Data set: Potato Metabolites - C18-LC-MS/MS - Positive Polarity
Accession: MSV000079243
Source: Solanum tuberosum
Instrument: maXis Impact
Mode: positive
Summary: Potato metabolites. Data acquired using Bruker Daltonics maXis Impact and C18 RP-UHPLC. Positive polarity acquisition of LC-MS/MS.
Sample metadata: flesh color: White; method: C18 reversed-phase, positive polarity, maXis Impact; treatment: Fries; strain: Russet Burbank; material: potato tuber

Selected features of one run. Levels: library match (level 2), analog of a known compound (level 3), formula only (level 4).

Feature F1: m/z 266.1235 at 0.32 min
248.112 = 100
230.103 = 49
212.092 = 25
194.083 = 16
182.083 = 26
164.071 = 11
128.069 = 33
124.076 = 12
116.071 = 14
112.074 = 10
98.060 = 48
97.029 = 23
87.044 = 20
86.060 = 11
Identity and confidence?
Likely formula C10H19NO7 ([M+H]+, ion C10H20NO7+). Likely class: Carboxylic acids and derivatives. (p = 0.95).
Peak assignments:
248.112 C10H18NO6+
230.103 C10H16NO5+
212.092 C10H14NO4+
164.071 C9H10NO2+
128.069 C6H10NO2+
124.076 C7H10NO+
116.071 C5H10NO2+
98.060 C5H8NO+
97.029 C5H5O2+
87.044 C4H7O2+
86.060 C4H8NO+
Structure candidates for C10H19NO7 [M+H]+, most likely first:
0.30 1-[(3-carboxypropyl)amino]-1-deoxy-fructofuranose, O=C(O)CCCNCC1(O)OC(CO)C(O)C1O
0.09 O=C(O)CCCNCC1(O)OCC(O)C(O)C1O
0.06 O=C(O)CCCNC1C(O)OC(CO)C(O)C1O
0.04 O=C(O)CCCNCC(=O)C(O)C(O)C(O)CO
0.03 O=C(O)CCCNCC1OC(O)(CO)C(O)C1O
0.48 not listed

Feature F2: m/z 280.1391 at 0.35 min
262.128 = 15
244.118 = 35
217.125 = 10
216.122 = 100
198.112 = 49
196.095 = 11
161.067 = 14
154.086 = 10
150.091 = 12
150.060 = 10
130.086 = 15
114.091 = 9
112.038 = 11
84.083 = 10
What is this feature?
Likely formula C11H21NO7 ([M+H]+, ion C11H22NO7+). Likely class: Carboxylic acids and derivatives. (p = 0.97).
Peak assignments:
262.128 C11H20NO6+
244.118 C11H18NO5+
216.122 C10H18NO4+
198.112 C10H16NO3+
196.095 C10H14NO3+
154.086 C8H12NO2+
150.091 C9H12NO+
130.086 C6H12NO2+
114.091 C6H12NO+
112.038 C5H6NO2+
Structure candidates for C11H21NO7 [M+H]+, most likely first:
0.22 CC(C)C(NCC(=O)C(O)C(O)C(O)CO)C(=O)O
0.20 N-(1-Deoxy-1-fructosyl)valine, CC(C)C(NCC1(O)OC(CO)C(O)C1O)C(=O)O
0.19 N-(1-deoxy-fructopyranos-1-yl)-valine betaine, CC(C)C(NCC1(O)OCC(O)C(O)C1O)C(=O)O
0.08 CC(C)C(NC(C=O)C(O)C(O)C(O)CO)C(=O)O
0.31 not listed

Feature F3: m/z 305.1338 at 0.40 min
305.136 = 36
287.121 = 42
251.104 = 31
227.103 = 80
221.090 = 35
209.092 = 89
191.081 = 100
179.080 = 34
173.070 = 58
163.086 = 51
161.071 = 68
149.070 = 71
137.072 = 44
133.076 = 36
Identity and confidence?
Tentative: Deoxyfructosazine (C12H20N2O7, [M+H]+), OCC(O)C(O)Cc1cnc(C(O)C(O)C(O)CO)cn1, or a close isomer.
Peak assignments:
305.136 C12H21N2O7+ precursor
287.121 C12H19N2O6+
227.103 C10H15N2O4+
209.092 C10H13N2O3+
191.081 C10H11N2O2+
179.080 C9H11N2O2+
173.070 C10H9N2O+
163.086 C9H11N2O+
161.071 C9H9N2O+
149.070 C8H9N2O+
137.072 C7H9N2O+
133.076 C8H9N2+

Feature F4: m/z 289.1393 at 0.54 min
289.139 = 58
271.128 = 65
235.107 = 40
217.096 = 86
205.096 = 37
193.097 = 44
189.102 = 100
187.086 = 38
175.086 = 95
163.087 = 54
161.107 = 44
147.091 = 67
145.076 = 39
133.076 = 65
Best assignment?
Likely formula C12H20N2O6 ([M+H]+, ion C12H21N2O6+). Likely class: Diazines. (p = 1.00).
Peak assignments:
289.139 C12H21N2O6+ precursor
271.128 C12H19N2O5+
235.107 C12H15N2O3+
217.096 C12H13N2O2+
205.096 C11H13N2O2+
193.097 C10H13N2O2+
189.102 C11H13N2O+
187.086 C11H11N2O+
175.086 C10H11N2O+
163.087 C9H11N2O+
161.107 C10H13N2+
147.091 C9H11N2+
145.076 C9H9N2+
133.076 C8H9N2+
Structure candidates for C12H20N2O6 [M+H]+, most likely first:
0.09 4-[6-(2,3,4-trihydroxybutyl)pyrazin-2-yl]butane-1,2,3-triol, OCC(O)C(O)Cc1cncc(CC(O)C(O)CO)n1
0.06 4-[5-(2,3,4-trihydroxybutyl)pyrazin-2-yl]butane-1,2,3-triol, OCC(O)C(O)Cc1cnc(CC(O)C(O)CO)cn1 (in silico)
0.85 not listed

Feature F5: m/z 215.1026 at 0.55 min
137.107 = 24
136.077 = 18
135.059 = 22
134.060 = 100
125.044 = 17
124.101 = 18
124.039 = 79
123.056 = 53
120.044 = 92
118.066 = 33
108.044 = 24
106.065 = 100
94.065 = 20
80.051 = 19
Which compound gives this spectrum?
Likely formula C9H14N2O4 ([M+H]+, ion C9H15N2O4+). (p = 0.98).
Peak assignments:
137.107 C8H13N2+
134.060 C8H8NO+
124.039 C6H6NO2+
123.056 C6H7N2O+
120.044 C7H6NO+
108.044 C6H6NO+
106.065 C7H8N+
94.065 C6H8N+

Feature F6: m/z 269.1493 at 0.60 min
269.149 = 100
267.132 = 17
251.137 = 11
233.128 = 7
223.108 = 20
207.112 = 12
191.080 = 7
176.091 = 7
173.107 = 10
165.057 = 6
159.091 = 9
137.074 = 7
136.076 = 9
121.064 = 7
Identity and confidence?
Tentative composition C13H21N2O4+. This ion alone may not settle the call. (p = 0.77).
Peak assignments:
269.149 C13H21N2O4+ precursor
251.137 C13H19N2O3+
233.128 C13H17N2O2+
223.108 C11H15N2O3+
207.112 C11H15N2O2+
191.080 C10H11N2O2+
176.091 C7H14NO4+
173.107 C11H13N2+
165.057 C12H7N+•
159.091 C10H11N2+
136.076 C8H10NO+
121.064 C8H9O+

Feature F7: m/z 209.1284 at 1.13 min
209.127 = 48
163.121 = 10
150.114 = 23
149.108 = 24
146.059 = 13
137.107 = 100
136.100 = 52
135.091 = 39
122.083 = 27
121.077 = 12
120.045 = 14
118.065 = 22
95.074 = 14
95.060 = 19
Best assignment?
Ion formula C11H17N2O2+; adduct and structure open. (p = 0.99).
Peak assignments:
209.127 C11H17N2O2+ precursor
150.114 C9H14N2+•
149.108 C9H13N2+
146.059 C9H8NO+
137.107 C8H13N2+
136.100 C8H12N2+•
135.091 C8H11N2+
122.083 C7H10N2+•
121.077 C7H9N2+
120.045 C7H6NO+
118.065 C8H8N+
95.060 C5H7N2+

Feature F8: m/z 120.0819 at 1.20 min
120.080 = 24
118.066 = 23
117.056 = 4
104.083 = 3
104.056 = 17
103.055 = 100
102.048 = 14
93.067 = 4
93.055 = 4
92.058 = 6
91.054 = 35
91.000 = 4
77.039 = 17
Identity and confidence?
Ion formula C8H10N+; adduct and structure open. (p = 0.92).
Peak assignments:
120.080 C8H10N+ precursor
103.055 C8H7+
91.054 C7H7+
77.039 C6H5+

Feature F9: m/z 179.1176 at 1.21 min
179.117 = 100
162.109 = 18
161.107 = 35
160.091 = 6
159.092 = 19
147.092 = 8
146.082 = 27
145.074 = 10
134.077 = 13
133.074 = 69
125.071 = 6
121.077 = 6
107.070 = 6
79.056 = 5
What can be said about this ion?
Ion formula C10H15N2O+; adduct and structure open. This ion alone may not settle the call. (p = 0.92).
Peak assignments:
179.117 C10H15N2O+ precursor
161.107 C10H13N2+
147.092 C9H11N2+
146.082 C9H10N2+•
133.074 C8H9N2+
125.071 C6H9N2O+
121.077 C7H9N2+

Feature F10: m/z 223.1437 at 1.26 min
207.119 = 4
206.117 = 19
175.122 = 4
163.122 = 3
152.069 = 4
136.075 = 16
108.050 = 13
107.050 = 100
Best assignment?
Ion formula C12H19N2O2+; adduct and structure open. Likely class: Benzene and substituted derivatives. (p = 1.00).
Peak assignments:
206.117 C12H16NO2+
175.122 C11H15N2+
136.075 C8H10NO+
107.050 C7H7O+

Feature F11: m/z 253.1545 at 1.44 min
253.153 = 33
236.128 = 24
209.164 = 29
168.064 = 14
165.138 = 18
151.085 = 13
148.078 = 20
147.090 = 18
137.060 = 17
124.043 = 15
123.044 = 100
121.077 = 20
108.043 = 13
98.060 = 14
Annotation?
Likely formula C13H20N2O3 ([M+H]+, ion C13H21N2O3+). (p = 0.81).
Peak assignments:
253.153 C13H21N2O3+ precursor
236.128 C13H18NO3+
209.164 C12H21N2O+
168.064 C8H10NO3+
165.138 C10H17N2+
147.090 C9H11N2+
137.060 C8H9O2+
123.044 C7H7O2+
121.077 C7H9N2+
98.060 C5H8NO+
Structure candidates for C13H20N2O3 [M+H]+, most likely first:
0.14 N-(4-aminobutyl)-3-(3,4-dihydroxyphenyl)propanimidic acid, NCCCCNC(=O)CCc1ccc(O)c(O)c1
0.86 not listed

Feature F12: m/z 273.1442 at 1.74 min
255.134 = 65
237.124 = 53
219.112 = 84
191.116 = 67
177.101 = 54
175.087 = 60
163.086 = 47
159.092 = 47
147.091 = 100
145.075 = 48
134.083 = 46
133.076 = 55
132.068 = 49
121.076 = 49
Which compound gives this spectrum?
Likely formula C12H20N2O5 ([M+H]+, ion C12H21N2O5+). Likely class: Diazines. (p = 0.98).
Peak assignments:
255.134 C12H19N2O4+
237.124 C12H17N2O3+
219.112 C12H15N2O2+
191.116 C11H15N2O+
177.101 C10H13N2O+
175.087 C10H11N2O+
163.086 C9H11N2O+
159.092 C10H11N2+
147.091 C9H11N2+
145.075 C9H9N2+
134.083 C8H10N2+•
133.076 C8H9N2+
132.068 C8H8N2+•
121.076 C7H9N2+
Structure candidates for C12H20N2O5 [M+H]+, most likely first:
0.18 4-[5-(3,4-dihydroxybutyl)pyrazin-2-yl]butane-1,2,3-triol, OCC(O)CCc1cnc(CC(O)C(O)CO)cn1
0.82 not listed
